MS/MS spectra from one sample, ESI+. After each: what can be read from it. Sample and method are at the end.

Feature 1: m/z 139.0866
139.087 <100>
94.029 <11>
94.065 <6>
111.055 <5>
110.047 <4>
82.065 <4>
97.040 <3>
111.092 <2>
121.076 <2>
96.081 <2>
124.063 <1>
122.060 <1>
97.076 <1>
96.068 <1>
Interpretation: Ion C7H11N2O+, likely [M+H]+ of C7H10N2O; structure open. Confidence 0.87. Elutes at 1.4 min.

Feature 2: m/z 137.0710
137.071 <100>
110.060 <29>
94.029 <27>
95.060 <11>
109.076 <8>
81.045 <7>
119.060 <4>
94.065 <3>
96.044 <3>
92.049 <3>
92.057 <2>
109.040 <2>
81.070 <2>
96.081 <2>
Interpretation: The ion is C7H9N2O+. Confidence 1.00. Elutes at 1.4 min.

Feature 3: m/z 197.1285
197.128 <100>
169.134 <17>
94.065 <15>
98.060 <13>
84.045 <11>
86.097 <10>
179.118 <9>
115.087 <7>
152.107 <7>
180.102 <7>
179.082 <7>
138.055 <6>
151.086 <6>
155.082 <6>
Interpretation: The ion is C10H17N2O2+. Confidence 0.98. Elutes at 1.5 min.

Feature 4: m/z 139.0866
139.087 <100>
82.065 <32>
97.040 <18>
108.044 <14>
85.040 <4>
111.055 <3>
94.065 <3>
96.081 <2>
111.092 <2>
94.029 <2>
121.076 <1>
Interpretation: The ion is C7H11N2O+. Confidence 1.00. Elutes at 1.5 min.

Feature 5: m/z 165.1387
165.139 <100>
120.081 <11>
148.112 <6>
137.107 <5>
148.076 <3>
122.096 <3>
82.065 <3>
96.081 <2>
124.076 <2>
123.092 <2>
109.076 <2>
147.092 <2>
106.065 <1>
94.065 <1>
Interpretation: Ion C10H17N2+, likely [M+H]+ of C10H16N2; structure open. Confidence 0.82. Elutes at 1.5 min.

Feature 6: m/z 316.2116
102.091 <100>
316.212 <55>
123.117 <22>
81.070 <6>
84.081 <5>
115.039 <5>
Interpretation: Ion C16H30NO5+, likely [M+H]+ of C16H29NO5; structure open. Confidence 0.91. Elutes at 1.5 min.
Ranked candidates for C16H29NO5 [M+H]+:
COC(=O)CCC(=O)OCCN1C(C)(C)CC(O)CC1(C)C: 11%
CC1(C)CC(OC(=O)CCCC(=O)O)CC(C)(C)N1CCO (in silico): 3%
COC(=O)CCC(=O)OC1CC(C)(C)N(CCO)C(C)(C)C1 (in silico): 3%
other: 83%

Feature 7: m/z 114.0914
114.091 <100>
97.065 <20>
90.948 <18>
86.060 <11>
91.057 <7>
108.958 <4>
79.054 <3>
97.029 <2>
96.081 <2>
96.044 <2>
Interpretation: The ion is C6H12NO+. Confidence 0.99. Elutes at 1.6 min.
Ranked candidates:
Aminocaproic acid, NCCCCCC(=O)O as [M+H-H2O]+: 30%
Caprolactam, OC1=NCCCCC1 as [M+H]+: 12%
Leucine, CC(C)CC(N)C(=O)O as [M+H-H2O]+: 3%
other: 55%

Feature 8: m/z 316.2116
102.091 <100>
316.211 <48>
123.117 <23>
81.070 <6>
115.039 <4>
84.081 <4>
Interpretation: Ion C16H30NO5+, likely [M+H]+ of C16H29NO5; structure open. Likely class: Fatty Acyls. Confidence 0.91. Elutes at 1.6 min.
Ranked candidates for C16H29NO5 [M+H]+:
COC(=O)CCC(=O)OCCN1C(C)(C)CC(O)CC1(C)C: 11%
CC1(C)CC(OC(=O)CCCC(=O)O)CC(C)(C)N1CCO (in silico): 3%
COC(=O)CCC(=O)OC1CC(C)(C)N(CCO)C(C)(C)C1 (in silico): 3%
other: 83%

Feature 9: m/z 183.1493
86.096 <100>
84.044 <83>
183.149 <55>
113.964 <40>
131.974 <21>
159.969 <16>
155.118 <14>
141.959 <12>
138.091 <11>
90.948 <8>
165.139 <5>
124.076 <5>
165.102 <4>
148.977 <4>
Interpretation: The ion is C10H19N2O+. Confidence 0.99. Elutes at 1.6 min.

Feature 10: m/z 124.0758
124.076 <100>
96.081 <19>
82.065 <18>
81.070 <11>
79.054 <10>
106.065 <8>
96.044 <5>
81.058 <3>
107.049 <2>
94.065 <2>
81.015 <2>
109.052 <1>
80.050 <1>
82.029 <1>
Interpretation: The ion is C7H10NO+. Confidence 0.99. Elutes at 1.7 min.

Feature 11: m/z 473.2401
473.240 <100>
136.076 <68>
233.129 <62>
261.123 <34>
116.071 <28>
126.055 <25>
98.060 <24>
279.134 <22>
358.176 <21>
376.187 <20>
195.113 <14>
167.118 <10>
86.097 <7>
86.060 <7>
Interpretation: Ion C24H33N4O6+, likely [M+H]+ of C24H32N4O6; structure open. Likely class: Polypeptides. Confidence 0.99. Elutes at 1.7 min.
Ranked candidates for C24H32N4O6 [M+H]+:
O=C(O)C1CCCN1C(=O)C(Cc1ccc(O)cc1)NC(=O)C1CCCN1C(=O)C1CCCN1 (in silico): 23%
other: 77%

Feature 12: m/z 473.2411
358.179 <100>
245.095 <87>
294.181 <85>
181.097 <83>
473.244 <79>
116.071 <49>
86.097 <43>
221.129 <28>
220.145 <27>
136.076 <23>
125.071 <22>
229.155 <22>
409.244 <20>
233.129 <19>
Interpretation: Ion C21H37N4O6S+, likely [M+H]+ of C21H36N4O6S; structure open. Likely class: Polypeptides. Confidence 0.97. Elutes at 1.8 min.
Ranked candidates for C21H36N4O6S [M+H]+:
CC(C)CC(NC(=O)C1CCCN1C(=O)C(N)CCS(C)=O)C(=O)N1CCCC1C(=O)O (in silico): 15%
CCC(C)C(NC(=O)C1CCCN1C(=O)C(N)CCS(C)=O)C(=O)N1CCCC1C(=O)O (in silico): 5%
other: 80%

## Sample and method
Species: Homo sapiens
Acquired on: Q Exactive
Study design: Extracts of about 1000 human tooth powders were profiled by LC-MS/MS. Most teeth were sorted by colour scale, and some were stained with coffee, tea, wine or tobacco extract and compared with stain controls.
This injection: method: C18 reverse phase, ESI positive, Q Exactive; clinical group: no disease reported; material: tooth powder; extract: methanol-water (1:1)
Dataset: phase2 1000 teeth
Tags: Teeth, Stains
Repository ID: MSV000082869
